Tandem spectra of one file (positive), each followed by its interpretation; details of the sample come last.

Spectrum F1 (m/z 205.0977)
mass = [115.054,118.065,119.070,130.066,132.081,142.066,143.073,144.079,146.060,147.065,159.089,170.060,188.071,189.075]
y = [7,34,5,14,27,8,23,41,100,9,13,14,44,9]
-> [M+H]+ of Tryptophan (C11H12N2O2); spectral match. NC(Cc1c[nH]c2ccccc12)C(=O)O. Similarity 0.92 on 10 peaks. It comes off at 1.0 min.
Peak formulas, by exact mass: 118.065 C8H8N+ loss of C3H5NO2; 130.066 C9H8N+ indolylmethyl (quinolinium); 132.081 C9H10N+ loss of C2H3NO2; 142.066 C10H8N+ loss of CH5NO2; 143.073 C10H9N+•; 146.060 C9H8NO+ loss of C2H5NO; 170.060 C11H8NO+ loss of H2O + NH3; 188.071 C11H10NO2+ loss of NH3

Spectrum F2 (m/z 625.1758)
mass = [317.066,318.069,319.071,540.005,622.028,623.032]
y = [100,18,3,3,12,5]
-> The ion is C28H33O16+. Confidence 1.00. It comes off at 3.0 min.
Peak formulas, by exact mass: 317.066 C16H13O7+

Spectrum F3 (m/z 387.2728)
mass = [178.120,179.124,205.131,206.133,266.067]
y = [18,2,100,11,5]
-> The ion is C20H36N4NaO2+. Confidence 0.98. It comes off at 3.0 min.
Peak formulas, by exact mass: 205.131 C10H18N2NaO+ loss of C10H18N2O

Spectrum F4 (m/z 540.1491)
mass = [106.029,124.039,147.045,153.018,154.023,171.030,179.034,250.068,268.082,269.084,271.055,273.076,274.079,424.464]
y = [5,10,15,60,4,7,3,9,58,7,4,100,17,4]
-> Ion C27H26NO11+, likely [M+H]+ of C27H25NO11; structure open. Class: Flavonoids. Confidence 0.97. It comes off at 3.5 min.
Candidates for C27H25NO11 [M+H]+, with the chance of each: O=C(OCC1OC(Oc2cc(O)c3c(c2)OC(c2ccc(O)cc2)CC3=O)C(O)C(O)C1O)c1cccnc1 (in silico) (0.23); none of these (0.77)
Peak formulas, by exact mass: 106.029 C6H4NO+; 124.039 C6H6NO2+; 147.045 C9H7O2+; 153.018 C7H5O4+; 171.030 C7H7O5+; 268.082 C12H14NO6+; 273.076 C15H13O5+

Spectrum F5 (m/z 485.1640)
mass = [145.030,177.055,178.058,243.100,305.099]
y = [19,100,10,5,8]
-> The ion is C22H29O12+. Confidence 0.99. It comes off at 4.0 min.
Peak formulas, by exact mass: 145.030 C9H5O2+; 177.055 C10H9O3+

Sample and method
Organism: Capsicum annuum
Instrument: maXis
Preparation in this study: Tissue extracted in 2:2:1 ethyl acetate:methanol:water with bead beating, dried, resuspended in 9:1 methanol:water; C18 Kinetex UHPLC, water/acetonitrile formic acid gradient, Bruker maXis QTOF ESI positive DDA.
Method: maXis QTOF, C18, positive mode
Material: dry fruit
Project: 3D Nightshade MaXis
